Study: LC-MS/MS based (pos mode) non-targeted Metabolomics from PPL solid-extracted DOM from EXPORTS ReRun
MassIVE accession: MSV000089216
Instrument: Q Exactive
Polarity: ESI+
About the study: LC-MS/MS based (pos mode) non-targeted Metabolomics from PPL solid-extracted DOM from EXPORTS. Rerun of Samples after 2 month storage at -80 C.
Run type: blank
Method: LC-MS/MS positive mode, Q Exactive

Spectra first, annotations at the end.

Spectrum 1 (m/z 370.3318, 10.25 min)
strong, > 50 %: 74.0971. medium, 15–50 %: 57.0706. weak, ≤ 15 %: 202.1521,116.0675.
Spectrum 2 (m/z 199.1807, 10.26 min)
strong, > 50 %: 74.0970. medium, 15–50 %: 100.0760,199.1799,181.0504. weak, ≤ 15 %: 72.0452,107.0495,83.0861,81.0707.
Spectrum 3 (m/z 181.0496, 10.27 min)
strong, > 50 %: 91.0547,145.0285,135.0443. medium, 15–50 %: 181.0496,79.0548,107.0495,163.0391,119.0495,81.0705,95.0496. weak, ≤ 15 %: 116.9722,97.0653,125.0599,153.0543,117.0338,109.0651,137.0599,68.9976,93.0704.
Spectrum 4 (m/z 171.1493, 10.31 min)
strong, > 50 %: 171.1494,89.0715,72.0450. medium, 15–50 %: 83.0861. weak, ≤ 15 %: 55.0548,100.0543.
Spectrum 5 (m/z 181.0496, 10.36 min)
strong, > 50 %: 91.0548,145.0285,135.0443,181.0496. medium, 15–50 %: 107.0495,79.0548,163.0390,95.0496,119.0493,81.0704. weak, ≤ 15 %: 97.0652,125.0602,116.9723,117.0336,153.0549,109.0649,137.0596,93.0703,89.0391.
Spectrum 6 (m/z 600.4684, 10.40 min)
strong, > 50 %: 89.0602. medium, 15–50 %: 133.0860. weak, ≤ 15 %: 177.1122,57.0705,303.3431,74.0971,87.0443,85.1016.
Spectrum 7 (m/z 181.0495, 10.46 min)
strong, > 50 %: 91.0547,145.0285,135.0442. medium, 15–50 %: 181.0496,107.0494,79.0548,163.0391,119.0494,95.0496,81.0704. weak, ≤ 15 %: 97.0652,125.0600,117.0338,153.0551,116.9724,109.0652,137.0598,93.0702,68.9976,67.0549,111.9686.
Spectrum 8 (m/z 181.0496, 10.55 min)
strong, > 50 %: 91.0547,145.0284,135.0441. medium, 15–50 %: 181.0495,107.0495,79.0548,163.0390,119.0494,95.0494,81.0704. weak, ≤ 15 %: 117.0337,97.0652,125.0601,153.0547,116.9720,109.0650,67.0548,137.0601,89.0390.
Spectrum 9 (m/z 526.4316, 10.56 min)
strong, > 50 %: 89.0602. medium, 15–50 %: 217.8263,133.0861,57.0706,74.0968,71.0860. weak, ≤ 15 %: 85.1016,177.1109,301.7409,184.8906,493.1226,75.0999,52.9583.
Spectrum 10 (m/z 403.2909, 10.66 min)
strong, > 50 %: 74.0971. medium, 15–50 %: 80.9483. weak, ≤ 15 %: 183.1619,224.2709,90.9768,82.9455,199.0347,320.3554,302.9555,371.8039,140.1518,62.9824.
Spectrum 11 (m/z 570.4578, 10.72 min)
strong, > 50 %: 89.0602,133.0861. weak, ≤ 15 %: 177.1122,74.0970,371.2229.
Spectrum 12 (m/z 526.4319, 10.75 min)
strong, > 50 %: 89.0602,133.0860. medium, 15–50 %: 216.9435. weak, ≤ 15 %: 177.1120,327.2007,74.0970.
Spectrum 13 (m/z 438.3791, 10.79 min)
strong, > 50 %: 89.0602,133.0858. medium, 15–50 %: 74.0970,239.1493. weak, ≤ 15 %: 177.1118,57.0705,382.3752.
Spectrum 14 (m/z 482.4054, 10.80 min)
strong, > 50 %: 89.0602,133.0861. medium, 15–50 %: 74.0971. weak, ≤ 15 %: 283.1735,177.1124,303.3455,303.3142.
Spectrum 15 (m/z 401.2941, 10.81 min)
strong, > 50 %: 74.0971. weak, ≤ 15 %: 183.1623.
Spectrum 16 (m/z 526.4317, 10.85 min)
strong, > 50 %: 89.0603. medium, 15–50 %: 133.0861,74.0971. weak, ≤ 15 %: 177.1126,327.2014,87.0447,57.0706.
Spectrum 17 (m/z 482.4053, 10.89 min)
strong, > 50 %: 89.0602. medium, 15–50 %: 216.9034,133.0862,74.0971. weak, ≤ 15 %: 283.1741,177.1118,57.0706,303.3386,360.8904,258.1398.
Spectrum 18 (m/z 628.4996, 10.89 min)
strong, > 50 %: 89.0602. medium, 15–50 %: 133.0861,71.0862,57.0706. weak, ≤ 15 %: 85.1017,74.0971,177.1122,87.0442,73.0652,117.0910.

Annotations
1 (370.3318): Composition C22H44NO3+; not identified further.
Assigned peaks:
  74.0971 C4H12N+
  57.0706 C4H9+
2 (199.1807): C11H23N2O+; most likely C11H22N2O as [M+H]+. No structure assigned. Class: Organic carbonic acids and derivatives.
Assigned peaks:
  199.1799 C11H23N2O+ precursor
  107.0495 C7H7O+
  100.0760 C5H10NO+
  83.0861 C6H11+
  81.0707 C6H9+
  74.0970 C4H12N+
  72.0452 C3H6NO+
Possible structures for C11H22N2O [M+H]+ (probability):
  3-cyclohexyl-1,1-diethylurea, CCN(CC)C(=O)NC1CCCCC1: 20%
  none of these: 80%
3 (181.0496): Level 3: related to the [M+H]+ ion of Cantharidin, CC12C(=O)OC(=O)C1(C)C1CCC2O1, with -CH4 (-16.0313 Da). Likely C9H8O4, observed as [M+H]+. The scaffold is a hypothesis.
Assigned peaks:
  181.0496 C9H9O4+ precursor
  163.0391 C9H7O3+
  153.0543 C8H9O3+
  137.0599 C8H9O2+
  135.0443 C8H7O2+
  125.0599 C7H9O2+
  117.0338 C8H5O+
  109.0651 C7H9O+
  107.0495 C7H7O+
  95.0496 C6H7O+
  93.0704 C7H9+
  91.0547 C7H7+
  81.0705 C6H9+
  79.0548 C6H7+
  68.9976 C3HO2+
4 (171.1493): C9H19N2O+; most likely C9H18N2O as [M+H]+. No structure assigned.
Assigned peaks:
  171.1494 C9H19N2O+ precursor
  89.0715 C3H9N2O+
  83.0861 C6H11+
  72.0450 C3H6NO+
  55.0548 C4H7+
Possible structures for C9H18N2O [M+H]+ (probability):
  3-Cyclohexyl-1,1-dimethylurea, CN(C)C(=O)NC1CCCCC1: 14%
  none of these: 86%
5 (181.0496): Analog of Cantharidin (CC12C(=O)OC(=O)C1(C)C1CCC2O1); mass difference -16.0313, -CH4. That gives C9H8O4 ([M+H]+). Treat the relationship as a lead only.
Assigned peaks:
  181.0496 C9H9O4+ precursor
  163.0390 C9H7O3+
  153.0549 C8H9O3+
  137.0596 C8H9O2+
  135.0443 C8H7O2+
  125.0602 C7H9O2+
  117.0336 C8H5O+
  109.0649 C7H9O+
  107.0495 C7H7O+
  95.0496 C6H7O+
  93.0703 C7H9+
  91.0548 C7H7+
  89.0391 C7H5+
  81.0704 C6H9+
  79.0548 C6H7+
6 (600.4684): Composition C30H66NO10+; not identified further. Class: Organooxygen compounds.
Assigned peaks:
  177.1122 C8H17O4+
  133.0860 C6H13O3+
  89.0602 C4H9O2+
  87.0443 C4H7O2+
  85.1016 C6H13+
  57.0705 C4H9+
7 (181.0495): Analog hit: Cantharidin | CC12C(=O)OC(=O)C1(C)C1CCC2O1 | [M+H]+ | delta -16.0313 | -CH4. Likely C9H8O4, observed as [M+H]+. Treat the relationship as a lead only.
Assigned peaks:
  181.0496 C9H9O4+ precursor
  163.0391 C9H7O3+
  153.0551 C8H9O3+
  137.0598 C8H9O2+
  135.0442 C8H7O2+
  125.0600 C7H9O2+
  117.0338 C8H5O+
  109.0652 C7H9O+
  107.0494 C7H7O+
  95.0496 C6H7O+
  93.0702 C7H9+
  91.0547 C7H7+
  81.0704 C6H9+
  79.0548 C6H7+
  68.9976 C3HO2+
  67.0549 C5H7+
8 (181.0496): Level 3: related to the [M+H]+ ion of Cantharidin, CC12C(=O)OC(=O)C1(C)C1CCC2O1, with -CH4 (-16.0313 Da). Ion C9H9O4+, neutral C9H8O4. The link is tentative.
Assigned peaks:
  181.0495 C9H9O4+ precursor
  163.0390 C9H7O3+
  153.0547 C8H9O3+
  137.0601 C8H9O2+
  135.0441 C8H7O2+
  125.0601 C7H9O2+
  117.0337 C8H5O+
  109.0650 C7H9O+
  107.0495 C7H7O+
  95.0494 C6H7O+
  91.0547 C7H7+
  89.0390 C7H5+
  81.0704 C6H9+
  79.0548 C6H7+
  67.0548 C5H7+
9 (526.4316): Composition C27H60NO8+; not identified further. Class: Organooxygen compounds.
Assigned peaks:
  85.1016 C6H13+
  71.0860 C5H11+
  57.0706 C4H9+
10 (403.2909): Unknown.
11 (570.4578): C29H64NO9+; most likely C29H60O9 as [M+NH4]+. No structure assigned. Class: Organooxygen compounds. Estimated probability 0.94.
Assigned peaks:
  177.1122 C8H17O4+
  133.0861 C6H13O3+
  89.0602 C4H9O2+
Possible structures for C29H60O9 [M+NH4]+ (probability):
  CCCCCCCCCCCC(C)OCCOCCOCCOCCOCCOCCOCCOCCO: 26%
  CCCCCCCCCCCCCOCCOCCOCCOCCOCCOCCOCCOCCO: 14%
  CCCCCCCCCCC(CC)OCCOCCOCCOCCOCCOCCOCCOCCO (in silico): 4%
  CCCCCCC(CCCCCC)OCCOCCOCCOCCOCCOCCOCCOCCO (in silico): 3%
  none of these: 53%
12 (526.4319): C27H60NO8+; most likely C27H56O8 as [M+NH4]+. No structure assigned. Class: Organooxygen compounds. Estimated probability 0.95.
Possible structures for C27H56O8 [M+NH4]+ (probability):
  CCCCCCCCCCCCCOCCOCCOCCOCCOCCOCCOCCO: 19%
  CCCCCCCCCCCC(C)OCCOCCOCCOCCOCCOCCOCCO (in silico): 10%
  none of these: 71%
13 (438.3791): Composition C23H52NO6+; not identified further.
Assigned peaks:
  239.1493 C10H23O6+
  57.0705 C4H9+
14 (482.4054): Composition C25H56NO7+; not identified further. Class: Organooxygen compounds.
15 (401.2941): Unknown.
16 (526.4317): C27H60NO8+; most likely C27H56O8 as [M+NH4]+. No structure assigned. Class: Organooxygen compounds. Estimated probability 0.96.
Assigned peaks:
  327.2014 C14H31O8+
  87.0447 C4H7O2+
  57.0706 C4H9+
Possible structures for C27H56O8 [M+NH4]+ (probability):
  CCCCCCCCCCCCCOCCOCCOCCOCCOCCOCCOCCO: 19%
  CCCCCCCCCCCC(C)OCCOCCOCCOCCOCCOCCOCCO (in silico): 10%
  none of these: 71%
17 (482.4053): Composition C25H56NO7+; not identified further. Class: Organooxygen compounds.
Assigned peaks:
  57.0706 C4H9+
18 (628.4996): Composition C32H70NO10+; not identified further. Class: Organooxygen compounds.
Assigned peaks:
  177.1122 C8H17O4+
  133.0861 C6H13O3+
  117.0910 C6H13O2+
  89.0602 C4H9O2+
  87.0442 C4H7O2+
  85.1017 C6H13+
  73.0652 C4H9O+
  71.0862 C5H11+
  57.0706 C4H9+
